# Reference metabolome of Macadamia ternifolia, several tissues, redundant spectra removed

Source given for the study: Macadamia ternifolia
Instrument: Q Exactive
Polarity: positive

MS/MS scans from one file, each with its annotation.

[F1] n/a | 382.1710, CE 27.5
Top (above 70% of base peak): 90.056 [C3H8NO2+], 202.107 [C9H16NO4+], 220.118 [C9H18NO5+]
High (30-70%): 69.034 [C4H5O+], 72.045 [C3H6NO+], 85.029 [C4H5O2+], 97.029 [C5H5O2+], 109.029 [C6H5O2+], 127.039 [C6H7O3+], 184.097 [C9H14NO3+], 199.060 [C9H11O5+], 364.160 [C15H26NO9+]
Mid (10-30%): 55.019 [C3H3O+], 73.029 [C3H5O2+], 81.034 [C5H5O+], 85.065 [C5H9O+], 95.050 [C6H7O+], 98.024 [C4H4NO2+], 99.045 [C5H7O2+], 116.035 [C4H6NO3+], 123.045 [C7H7O2+], 124.076 [C7H10NO+], 132.044 [C8H6NO+], 142.086 [C7H12NO2+], 145.050 [C6H9O4+], 217.071 [C9H13O6+], 234.097 [C9H16NO6+], 328.140 [C15H22NO7+], 346.149 [C15H24NO8+]
Low (below 10%): 57.071 [C4H9+], 98.976, 113.060 [C6H9O2+], 116.986, 174.113 [C8H16NO3+], 237.029, 262.129 [C11H20NO6+]
Assignment: Ion formula C15H28NO10+; adduct and structure open.

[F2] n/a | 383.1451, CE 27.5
Top (above 70% of base peak): 203.082 [C11H11N2O2+]
High (30-70%): 85.029 [C4H5O2+], 130.065 [C9H8N+], 132.045 [C8H6NO+], 157.076 [C10H9N2+], 158.060 [C10H8NO+], 175.087 [C10H11N2O+], 221.092 [C11H13N2O3+], 263.103 [C13H15N2O4+], 365.135 [C17H21N2O7+], 383.147 [precursor]
Mid (10-30%): 97.029 [C5H5O2+], 144.081 [C10H10N+], 145.076 [C9H9N2+], 146.061 [C9H8NO+], 172.076 [C11H10NO+], 183.092 [C12H11N2+], 199.086 [C12H11N2O+], 200.071 [C12H10NO2+], 217.097 [C12H13N2O2+], 227.082, 245.093 [C13H13N2O3+], 348.109 [C17H18NO7+]
Low (below 10%): 69.034 [C4H5O+], 81.034 [C5H5O+], 118.065 [C8H8N+], 123.044 [C7H7O2+], 127.039 [C6H7O3+], 148.076 [C9H10NO+], 171.091 [C11H11N2+], 174.055 [C10H8NO2+], 185.071 [C11H9N2O+], 209.072 [C13H9N2O+], 231.076 [C12H11N2O3+], 299.103 [C16H15N2O4+], 347.124 [C17H19N2O6+]
Assignment: Ion C17H23N2O8+, likely [M+H]+ of C17H22N2O8; structure open.

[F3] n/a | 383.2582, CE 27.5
Top (above 70% of base peak): 383.258 [precursor]
High (30-70%): 91.055 [C7H7+], 93.071 [C7H9+], 105.070 [C8H9+], 107.086 [C8H11+], 119.086 [C9H11+], 121.101 [C9H13+], 151.075, 157.102 [C12H13+], 221.154
Mid (10-30%): 55.055 [C4H7+], 67.055 [C5H7+], 69.034, 79.055 [C6H7+], 81.071 [C6H9+], 95.050 [C6H7O+], 95.086 [C7H11+], 109.065 [C7H9O+], 109.102 [C8H13+], 123.081 [C8H11O+], 129.070 [C10H9+], 131.086 [C10H11+], 133.101 [C10H13+], 135.080 [C9H11O+], 142.078 [C11H10+•], 143.086 [C11H11+], 145.101 [C11H13+], 147.081 [C10H11O+], 147.117 [C11H15+], 149.096 [C10H13O+], 161.096 [C11H13O+], 165.091, 175.112 [C12H15O+], 185.133 [C14H17+], 203.143 [C14H19O+], 365.248
Assignment: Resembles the [M+H-H2O]+ spectrum of 5-[2-(furan-3-yl)ethyl]-8-hydroxy-5,6,8a-trimethyl-3,4,4a,6,7,8-hexahydronaphthalene-1-carboxylic acid (CC1CC(O)C2(C)C(C(=O)O)=CCCC2C1(C)CCc1ccoc1, m/z 315.1955); the precursor differs by +C5H8. Ion formula C25H35O3+. The link is tentative.

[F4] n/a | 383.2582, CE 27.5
Top (above 70% of base peak): 93.071 [C7H9+], 383.258 [precursor]
High (30-70%): 91.055 [C7H7+], 95.086 [C7H11+], 105.070 [C8H9+], 107.086 [C8H11+], 119.086 [C9H11+], 121.101 [C9H13+], 145.101 [C11H13+], 151.075, 157.101 [C12H13+], 165.091, 221.154
Mid (10-30%): 55.055 [C4H7+], 67.055 [C5H7+], 69.034, 79.055 [C6H7+], 81.071 [C6H9+], 95.050 [C6H7O+], 97.065 [C6H9O+], 109.065 [C7H9O+], 109.102 [C8H13+], 123.081 [C8H11O+], 131.086 [C10H11+], 133.101 [C10H13+], 135.081 [C9H11O+], 142.078 [C11H10+•], 143.086 [C11H11+], 147.081 [C10H11O+], 149.096 [C10H13O+], 159.117 [C12H15+], 161.096 [C11H13O+], 175.112 [C12H15O+], 185.133 [C14H17+], 203.143 [C14H19O+], 365.249
Assignment: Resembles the [M+H-H2O]+ spectrum of 5-[2-(furan-3-yl)ethyl]-8-hydroxy-5,6,8a-trimethyl-3,4,4a,6,7,8-hexahydronaphthalene-1-carboxylic acid (CC1CC(O)C2(C)C(C(=O)O)=CCCC2C1(C)CCc1ccoc1, m/z 315.1955); the precursor differs by +C5H8. Ion formula C25H35O3+. The scaffold is a hypothesis.

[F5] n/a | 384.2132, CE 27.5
Top (above 70% of base peak): 384.213 [precursor]
High (30-70%): 110.072 [C5H8N3+]
Mid (10-30%): 95.061 [C5H7N2+], 293.186 [C16H25N2O3+], 338.208 [C17H28N3O4+]
Low (below 10%): 55.055 [C4H7+], 67.055 [C5H7+], 69.034 [C4H5O+], 70.066 [C4H8N+], 72.082 [C4H10N+], 79.055 [C6H7+], 81.034 [C5H5O+], 81.046 [C4H5N2+], 83.061 [C4H7N2+], 85.029 [C4H5O2+], 91.055 [C7H7+], 93.045 [C5H5N2+], 107.061 [C6H7N2+], 111.056 [C5H7N2O+], 113.071 [C5H9N2O+], 119.019, 121.076 [C7H9N2+], 131.060 [C8H7N2+], 133.076 [C8H9N2+], 147.044 [C9H7O2+], 148.087 [C8H10N3+], 156.077 [C6H10N3O2+], 216.072, 238.054, 257.165 [C16H21N2O+], 275.176 [C16H23N2O2+], 285.160 [C17H21N2O2+], 302.186 [C17H24N3O2+], 320.197 [C17H26N3O3+], 342.104, 366.203 [C18H28N3O5+]
Assignment: Ion C18H30N3O6+, likely [M+H]+ of C18H29N3O6; structure open.
Ranked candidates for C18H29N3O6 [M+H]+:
12% O=C(O)CCCCCCCCCC(O)C(=O)NC(Cc1cnc[nH]1)C(=O)O (in silico)
3% O=C(CCCCCCCC(=O)OCCCO)NC(Cc1c[nH]cn1)C(=O)O (in silico)
85% not listed

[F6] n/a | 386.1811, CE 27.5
Top (above 70% of base peak): 224.128 [C12H18NO3+]
High (30-70%): 85.029 [C4H5O2+], 160.112 [C11H14N+], 178.123 [C11H16NO+]
Mid (10-30%): 69.034 [C4H5O+], 97.029 [C5H5O2+], 105.070 [C8H9+], 127.039 [C6H7O3+], 145.050 [C6H9O4+]
Low (below 10%): 57.034, 60.045 [C2H6NO+], 61.029 [C2H5O2+], 71.050, 73.029, 81.034 [C5H5O+], 91.039, 91.055, 95.050, 99.044, 103.055, 107.050, 109.029 [C6H5O2+], 118.065 [C8H8N+], 120.081 [C8H10N+], 123.044, 132.045 [C8H6NO+], 144.044, 148.039, 167.070, 171.055, 189.067, 206.118 [C12H16NO2+], 207.077, 225.087, 225.131, 386.185 [precursor]
Assignment: Ion C18H28NO8+, likely [M+H]+ of C18H27NO8; structure open. Class: Carboxylic acids and derivatives.
Ranked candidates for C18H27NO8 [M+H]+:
21% CC(CNC(Cc1ccccc1)C(=O)O)OC1OC(CO)C(O)C(O)C1O (in silico)
79% not listed

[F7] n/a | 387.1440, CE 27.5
Top (above 70% of base peak): 137.060 [C8H9O2+]
High (30-70%): 387.144 [precursor]
Mid (10-30%): 167.070 [C9H11O3+], 181.050 [C9H9O4+], 357.133 [C20H21O6+]
Low (below 10%): 91.055, 94.042, 103.054, 115.054, 117.070, 122.037, 131.049, 143.049, 145.065, 151.039, 173.060, 193.086, 205.086, 235.096
Assignment: Ion formula C21H23O7+; adduct and structure open.

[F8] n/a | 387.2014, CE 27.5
Top (above 70% of base peak): 85.029 [C4H5O2+], 207.138 [C13H19O2+]
High (30-70%): 69.034 [C4H5O+], 95.086 [C7H11+], 99.045 [C5H7O2+], 109.101 [C8H13+], 123.117 [C9H15+], 225.148 [C13H21O3+], 351.181 [C19H27O6+], 387.201 [precursor]
Mid (10-30%): 67.055 [C5H7+], 81.034 [C5H5O+], 81.071 [C6H9+], 91.055 [C7H7+], 97.029 [C5H5O2+], 105.070 [C8H9+], 109.029 [C6H5O2+], 119.086 [C9H11+], 121.102 [C9H13+], 123.081 [C8H11O+], 125.060 [C7H9O2+], 127.039 [C6H7O3+], 147.117 [C11H15+], 149.096 [C10H13O+], 151.076 [C9H11O2+], 167.071 [C9H11O3+], 189.127 [C13H17O+], 333.170 [C19H25O5+], 369.192 [C19H29O7+]
Low (below 10%): 53.039 [C4H5+], 69.071 [C5H9+], 93.071 [C7H9+], 107.086 [C8H11+], 127.112 [C8H15O+], 165.128 [C11H17O+], 225.110
Assignment: Ion C19H31O8+, likely [M+H]+ of C19H30O8; structure open.
Ranked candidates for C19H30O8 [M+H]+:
16% CC(=O)C=C(O)C1=C(C)CC(OC2OC(CO)C(O)C(O)C2O)CC1(C)C
4% CC(=O)C=CC12OC1(C)CC(OC1OC(CO)C(O)C(O)C1O)CC2(C)C
80% not listed

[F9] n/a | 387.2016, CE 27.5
Top (above 70% of base peak): 149.096 [C10H13O+]
High (30-70%): 207.138 [C13H19O2+], 225.149 [C13H21O3+]
Mid (10-30%): 69.034 [C4H5O+], 81.071 [C6H9+], 85.029 [C4H5O2+], 95.050 [C6H7O+], 105.070 [C8H9+], 109.065 [C7H9O+], 133.101 [C10H13+], 137.060 [C8H9O2+], 147.117, 151.076 [C9H11O2+], 163.076, 167.071, 189.128 [C13H17O+], 193.086
Low (below 10%): 69.071 [C5H9+], 71.050 [C4H7O+], 79.055 [C6H7+], 91.055 [C7H7+], 93.070 [C7H9+], 95.086 [C7H11+], 97.029 [C5H5O2+], 99.045 [C5H7O2+], 103.055 [C8H7+], 107.086 [C8H11+], 119.086 [C9H11+], 121.102 [C9H13+], 123.081 [C8H11O+], 131.049 [C9H7O+], 133.065 [C9H9O+], 137.096 [C9H13O+], 161.060, 161.132, 355.155
Assignment: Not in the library, but it fragments like 3,5,5-Trimethyl-4-[3-(beta-D-glucopyranosyloxy)butyl]-2-cyclohexene-1-one (CC1=CC(=O)CC(C)(C)C1CCC(C)OC1OC(CO)C(O)C(O)C1O) offset by +13.9793 = +O -H2. Ion C19H31O8+, neutral C19H30O8. The formula is firmer than the structure.

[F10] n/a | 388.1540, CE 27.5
Top (above 70% of base peak): 210.113 [C11H16NO3+]
High (30-70%): 81.071 [C6H9+], 84.045 [C4H6NO+], 142.050 [C6H8NO3+]
Mid (10-30%): 114.055 [C5H8NO2+], 116.017 [C4H6NOS+], 130.050 [C5H8NO3+], 142.033 [C6H8NOS+], 168.065 [C8H10NO3+], 388.154 [precursor]
Low (below 10%): 58.996, 68.050 [C4H6N+], 79.055 [C6H7+], 86.061 [C4H8NO+], 94.066 [C6H8N+], 96.045, 98.060, 98.097 [C6H12N+], 122.060 [C7H8NO+], 136.112 [C9H14N+], 140.071 [C7H10NO2+], 156.066 [C7H10NO3+], 162.022 [C5H8NO3S+], 164.107 [C10H14NO+], 167.070 [C9H11O3+], 169.077, 225.066 [C13H9N2O2+], 245.059 [C9H13N2O4S+], 259.112 [C11H19N2O3S+], 285.087, 291.065 [C10H15N2O6S+], 295.072, 313.082, 313.122 [C14H21N2O4S+], 328.093, 370.102
Assignment: Ion C16H26N3O6S+, likely [M+H]+ of C16H25N3O6S; structure open. Class: Carboxylic acids and derivatives.

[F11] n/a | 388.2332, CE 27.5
Top (above 70% of base peak): 191.143 [C13H19O+]
High (30-70%): 123.117 [C9H15+]
Mid (10-30%): 133.101 [C10H13+]
Low (below 10%): 67.055, 69.071 [C5H9+], 79.055, 81.071 [C6H9+], 85.029, 91.055 [C7H7+], 93.071 [C7H9+], 95.086 [C7H11+], 97.065, 105.070 [C8H9+], 107.086 [C8H11+], 109.102, 121.102 [C9H13+], 123.081 [C8H11O+], 131.086, 135.081 [C9H11O+], 135.117, 137.060 [C8H9O2+], 138.063, 163.148 [C12H19+], 167.071 [C9H11O3+], 173.133 [C13H17+], 181.049, 192.147, 209.081, 246.171
Assignment: Ion C19H34NO7+, likely [M+NH4]+ of C19H30O7; structure open.

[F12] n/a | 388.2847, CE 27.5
Top (above 70% of base peak): 370.274 [C24H36NO2+], 388.284 [precursor]
Mid (10-30%): 160.112 [C11H14N+], 172.112 [C12H14N+], 198.128 [C14H16N+], 226.159 [C16H20N+], 302.211 [C19H28NO2+], 352.263 [C24H34NO+]
Low (below 10%): 55.055 [C4H7+], 67.055 [C5H7+], 69.071 [C5H9+], 81.071 [C6H9+], 91.055, 93.070, 95.050, 95.086 [C7H11+], 119.086, 131.073, 144.081, 145.088, 157.089, 170.096 [C12H12N+], 171.104, 173.120, 174.128 [C12H16N+], 184.112, 185.119, 186.128 [C13H16N+], 200.143 [C14H18N+], 212.143 [C15H18N+], 214.159 [C15H20N+], 228.175, 240.175, 284.201 [C19H26NO+], 349.168, 371.278
Assignment: Ion formula C24H38NO3+; adduct and structure open.

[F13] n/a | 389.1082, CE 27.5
Top (above 70% of base peak): 127.039 [C6H7O3+], 209.045 [C10H9O5+]
High (30-70%): 181.050 [C9H9O4+], 227.055 [C10H11O6+]
Mid (10-30%): 85.029 [C4H5O2+], 95.050 [C6H7O+], 109.102 [C8H13+], 133.101 [C10H13+], 143.034 [C6H7O4+], 151.039 [C8H7O3+], 153.018 [C7H5O4+], 153.091 [C9H13O2+], 163.039 [C9H7O3+], 167.034 [C8H7O4+], 191.143, 193.050 [C10H9O4+], 209.154
Low (below 10%): 55.019 [C3H3O+], 69.034 [C4H5O+], 81.071 [C6H9+], 97.029 [C5H5O2+], 99.044 [C5H7O2+], 101.024 [C4H5O3+], 107.086 [C8H11+], 109.029 [C6H5O2+], 116.017, 123.044 [C7H7O2+], 123.117 [C9H15+], 137.060 [C8H9O2+], 139.039 [C7H7O3+], 151.112 [C10H15O+], 153.055 [C8H9O3+], 162.022, 173.133, 205.050 [C11H9O4+], 291.065
Assignment: Ion formula C16H21O11+; adduct and structure open.

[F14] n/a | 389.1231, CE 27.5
Top (above 70% of base peak): 389.123 [precursor]
High (30-70%): 359.076 [C18H15O8+]
Mid (10-30%): 374.100 [C19H18O8+•]
Low (below 10%): 70.083, 107.050, 167.034 [C8H7O4+], 233.045, 243.066 [C14H11O4+], 256.038, 257.082, 259.060 [C14H11O5+], 260.070, 271.060, 273.038, 284.034, 285.075, 287.056 [C15H11O6+], 288.063, 299.056 [C16H11O6+], 301.035, 301.070, 303.086 [C16H15O6+], 313.035, 313.070, 314.041, 316.057 [C16H12O7+•], 327.050 [C17H11O7+], 328.057, 328.094, 329.064, 331.081 [C17H15O7+], 343.081, 344.053, 360.080, 373.092 [C19H17O8+], 375.103
Assignment: Level 3: C20H20O8 | [M+H]+ | Myricetin 3,7,3',4',5'-O-Methylether or isomer | COc1cc(O)c2c(=O)c(OC)c(-c3cc(OC)c(OC)c(OC)c3)oc2c1 Could also be 3'-Demethylnobiletin (COc1ccc(-c2cc(=O)c3c(OC)c(OC)c(OC)c(OC)c3o2)cc1O). Belongs to Flavonoids.

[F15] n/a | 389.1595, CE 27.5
Top (above 70% of base peak): 181.050 [C9H9O4+]
High (30-70%): 55.019 [C3H3O+], 137.060 [C8H9O2+], 177.055 [C10H9O3+], 209.081 [C11H13O4+], 389.160 [precursor]
Mid (10-30%): 65.039 [C5H5+], 81.071 [C6H9+], 85.029 [C4H5O2+], 91.055 [C7H7+], 99.045 [C5H7O2+], 103.055 [C8H7+], 107.050 [C7H7O+], 131.049 [C9H7O+], 149.060 [C9H9O2+], 157.065 [C11H9O+], 167.071 [C9H11O3+], 175.075 [C11H11O2+], 189.091 [C12H13O2+], 219.101 [C13H15O3+], 227.184, 339.123 [C20H19O5+], 371.149 [C21H23O6+]
Low (below 10%): 67.055 [C5H7+], 79.055 [C6H7+], 93.070 [C7H9+], 95.049 [C6H7O+], 95.086 [C7H11+], 123.044 [C7H7O2+], 129.070 [C10H9+], 171.065 [C8H11O4+], 217.086 [C13H13O3+], 226.180, 227.163, 277.087 [C18H13O3+], 341.138
Assignment: Ion formula C21H25O7+; adduct and structure open. Class: Furanoid lignans.

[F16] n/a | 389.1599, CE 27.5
Top (above 70% of base peak): 181.050 [C9H9O4+]
High (30-70%): 137.060 [C8H9O2+], 167.070 [C9H11O3+], 175.076 [C11H11O2+], 177.055 [C10H9O3+], 209.081 [C11H13O4+], 219.102 [C13H15O3+], 327.123 [C19H19O5+], 339.124 [C20H19O5+], 359.149 [C20H23O6+], 371.150 [C21H23O6+], 389.160 [precursor]
Mid (10-30%): 55.019 [C3H3O+], 65.039 [C5H5+], 67.055 [C5H7+], 79.055 [C6H7+], 81.071 [C6H9+], 85.029 [C4H5O2+], 91.055 [C7H7+], 93.071 [C7H9+], 95.050 [C6H7O+], 105.071 [C8H9+], 107.050 [C7H7O+], 107.086 [C8H11+], 111.045 [C6H7O2+], 123.045 [C7H7O2+], 129.070 [C10H9+], 131.049 [C9H7O+], 147.044 [C9H7O2+], 153.055 [C8H9O3+], 189.091 [C12H13O2+], 249.092, 261.092 [C18H13O2+], 277.086 [C18H13O3+], 309.113 [C19H17O4+], 313.108 [C18H17O5+]
Assignment: Ion C21H25O7+, likely [M+H]+ of C21H24O7; structure open. Class: Furanoid lignans.
Ranked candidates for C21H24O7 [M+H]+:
12% Medioresil, COc1cc(C2OCC3C(c4cc(OC)c(O)c(OC)c4)OCC23)ccc1O
11% COc1cc(CC2COCC2C(=O)c2cc(OC)c(O)c(OC)c2)ccc1O (in silico)
77% not listed

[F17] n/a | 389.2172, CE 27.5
Top (above 70% of base peak): 133.101 [C10H13+], 209.154 [C13H21O2+], 227.164 [C13H23O3+]
High (30-70%): 85.029 [C4H5O2+], 99.045 [C5H7O2+], 107.086 [C8H11+], 109.065 [C7H9O+], 173.133 [C13H17+], 191.143 [C13H19O+]
Mid (10-30%): 67.055 [C5H7+], 69.034 [C4H5O+], 71.050 [C4H7O+], 81.071 [C6H9+], 85.066 [C5H9O+], 91.055 [C7H7+], 93.070 [C7H9+], 95.050 [C6H7O+], 95.086 [C7H11+], 97.029 [C5H5O2+], 97.065 [C6H9O+], 105.070 [C8H9+], 109.102 [C8H13+], 119.086 [C9H11+], 121.102 [C9H13+], 123.081 [C8H11O+], 131.086 [C10H11+], 147.117 [C11H15+], 149.133 [C11H17+], 153.091 [C9H13O2+], 163.148 [C12H19+], 169.122 [C10H17O2+], 183.138 [C11H19O2+]
Low (below 10%): 69.922, 79.055 [C6H7+], 135.117 [C10H15+], 167.070 [C9H11O3+]
Assignment: Ion C19H33O8+, likely [M+H]+ of C19H32O8; structure open.

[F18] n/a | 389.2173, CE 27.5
Top (above 70% of base peak): 95.050 [C6H7O+], 109.102 [C8H13+], 133.101 [C10H13+], 209.154 [C13H21O2+]
High (30-70%): 81.071 [C6H9+], 85.029 [C4H5O2+], 107.086 [C8H11+], 121.102 [C9H13+], 127.039 [C6H7O3+], 153.091 [C9H13O2+], 167.071 [C9H11O3+], 173.132 [C13H17+], 181.050 [C9H9O4+], 191.143 [C13H19O+], 209.044 [C10H9O5+], 227.164 [C13H23O3+]
Mid (10-30%): 67.055 [C5H7+], 69.034 [C4H5O+], 71.050 [C4H7O+], 79.055 [C6H7+], 83.050 [C5H7O+], 91.055 [C7H7+], 93.071 [C7H9+], 97.029 [C5H5O2+], 97.066 [C6H9O+], 99.045 [C5H7O2+], 99.081 [C6H11O+], 105.070 [C8H9+], 109.065 [C7H9O+], 115.076 [C6H11O2+], 116.017, 119.086 [C9H11+], 135.081 [C9H11O+], 147.081 [C10H11O+], 227.055, 227.128 [C12H19O4+]
Assignment: Best formula C19H32O8 as [M+H]+; not identified further.
